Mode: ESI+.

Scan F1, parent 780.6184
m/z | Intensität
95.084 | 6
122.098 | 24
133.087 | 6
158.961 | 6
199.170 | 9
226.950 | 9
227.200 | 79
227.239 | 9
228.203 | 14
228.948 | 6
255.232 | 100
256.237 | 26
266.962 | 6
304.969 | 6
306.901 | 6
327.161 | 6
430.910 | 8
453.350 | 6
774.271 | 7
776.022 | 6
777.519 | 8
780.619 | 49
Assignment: Composition C42H86NO11+; not identified further. Class: Glycerolipids. Elutes at 11.9 min.
Peaks:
95.084 C7H11+
199.170 C12H23O2+
227.200 C14H27O2+
227.239 C15H31O+
255.232 C16H31O2+
780.619 precursor

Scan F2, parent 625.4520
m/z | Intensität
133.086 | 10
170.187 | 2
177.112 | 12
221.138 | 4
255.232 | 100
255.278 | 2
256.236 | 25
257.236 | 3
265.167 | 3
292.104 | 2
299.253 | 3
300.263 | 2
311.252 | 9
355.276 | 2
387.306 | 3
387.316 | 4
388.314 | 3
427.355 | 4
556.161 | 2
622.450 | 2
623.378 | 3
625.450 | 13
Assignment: Composition C32H65O11+; not identified further. Another ion of the same compound would help confirm this. Elutes at 7.2 min.
Peaks:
133.086 C6H13O3+
177.112 C8H17O4+
221.138 C10H21O5+
255.232 C16H31O2+
625.450 precursor

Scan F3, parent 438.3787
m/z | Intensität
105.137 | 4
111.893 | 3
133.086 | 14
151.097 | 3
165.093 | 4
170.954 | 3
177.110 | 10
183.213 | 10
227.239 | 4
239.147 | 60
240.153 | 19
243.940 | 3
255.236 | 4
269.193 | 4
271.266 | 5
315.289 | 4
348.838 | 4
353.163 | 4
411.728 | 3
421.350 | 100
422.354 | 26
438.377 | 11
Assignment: Likely formula C23H48O6 ([M+NH4]+, ion C23H52NO6+). Class: Organooxygen compounds. Elutes at 7.2 min.
Candidates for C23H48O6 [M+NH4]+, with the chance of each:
2-[2-[2-[2-(2-tridecoxyethoxy)ethoxy]ethoxy]ethoxy]ethanol, CCCCCCCCCCCCCOCCOCCOCCOCCOCCO: 0.37
CCCCCCCCCCC(C)COCCOCCOCCOCCOCCO (in silico): 0.03
other: 0.60
Peaks:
239.147 C10H23O6+
421.350 C23H49O6+ (loss of NH3)
438.377 precursor

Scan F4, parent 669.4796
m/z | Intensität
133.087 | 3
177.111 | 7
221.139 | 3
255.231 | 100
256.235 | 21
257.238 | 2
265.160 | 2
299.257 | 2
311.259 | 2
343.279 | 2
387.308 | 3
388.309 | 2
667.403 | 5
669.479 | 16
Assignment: Likely formula C34H68O12 ([M+H]+, ion C34H69O12+). Class: Fatty Acyls. Elutes at 7.2 min.
Candidates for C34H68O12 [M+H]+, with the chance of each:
CCCCCCCCCCCCCC(=O)OCCOCCOCCOCCOCCOCCOCCOCCOCCOCCO: 0.46
other: 0.54
Peaks:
177.111 C8H17O4+
255.231 C16H31O2+
669.479 precursor

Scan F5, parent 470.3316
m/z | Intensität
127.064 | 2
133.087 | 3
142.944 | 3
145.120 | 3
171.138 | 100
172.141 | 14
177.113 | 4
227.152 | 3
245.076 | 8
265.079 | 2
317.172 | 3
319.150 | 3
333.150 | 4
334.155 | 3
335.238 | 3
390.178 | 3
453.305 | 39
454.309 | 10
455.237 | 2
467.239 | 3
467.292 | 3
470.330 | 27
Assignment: Likely formula C22H44O9 ([M+NH4]+, ion C22H48NO9+). Class: Fatty Acyls. Elutes at 3.5 min.
Candidates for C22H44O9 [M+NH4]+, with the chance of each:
CCCCCCCC(=O)OCCOCCOCCOCCOCCOCCOCCO: 0.49
CCCCC(CC)C(=O)OCCOCCOCCOCCOCCOCCOCCO: 0.25
other: 0.26
Peaks:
171.138 C10H19O2+
453.305 C22H45O9+ (loss of NH3)
470.330 precursor

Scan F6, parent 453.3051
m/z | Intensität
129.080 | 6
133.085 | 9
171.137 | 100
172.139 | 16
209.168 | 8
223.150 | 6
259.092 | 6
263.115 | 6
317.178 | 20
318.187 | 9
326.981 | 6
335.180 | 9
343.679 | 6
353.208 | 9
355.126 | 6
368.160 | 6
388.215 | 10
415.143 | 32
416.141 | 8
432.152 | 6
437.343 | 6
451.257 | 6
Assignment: Composition C22H45O9+; not identified further. Another ion of the same compound would help confirm this. Elutes at 3.5 min.
Peaks:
133.085 C6H13O3+
171.137 C10H19O2+
223.150 C17H19+

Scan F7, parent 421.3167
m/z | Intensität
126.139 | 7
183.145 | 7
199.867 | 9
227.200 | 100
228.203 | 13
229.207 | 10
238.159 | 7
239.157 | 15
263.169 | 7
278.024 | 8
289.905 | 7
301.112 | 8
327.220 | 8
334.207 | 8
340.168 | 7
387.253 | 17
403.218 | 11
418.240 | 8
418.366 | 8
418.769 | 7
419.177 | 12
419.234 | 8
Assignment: Composition C22H45O7+; not identified further. Another ion of the same compound would help confirm this. Elutes at 6.1 min.
Peaks:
227.200 C14H27O2+

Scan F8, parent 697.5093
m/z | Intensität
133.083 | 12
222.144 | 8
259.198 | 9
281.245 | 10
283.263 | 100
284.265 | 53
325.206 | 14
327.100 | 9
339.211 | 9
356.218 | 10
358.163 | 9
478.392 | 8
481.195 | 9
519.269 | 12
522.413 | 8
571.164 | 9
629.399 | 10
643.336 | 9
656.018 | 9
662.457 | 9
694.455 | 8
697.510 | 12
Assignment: Composition C36H73O12+; not identified further. Another ion of the same compound would help confirm this. Elutes at 8.4 min.
Peaks:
281.245 C18H33O2+
283.263 C18H35O2+
339.211 C26H27+
697.510 precursor

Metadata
Organism or sample type: Cyanobacteria
Instrument: maXis
Preparation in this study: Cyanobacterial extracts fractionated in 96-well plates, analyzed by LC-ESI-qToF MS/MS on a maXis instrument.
This injection: method: LC-ESI-qToF MS/MS, maXis
Data set: Cyanobacteria
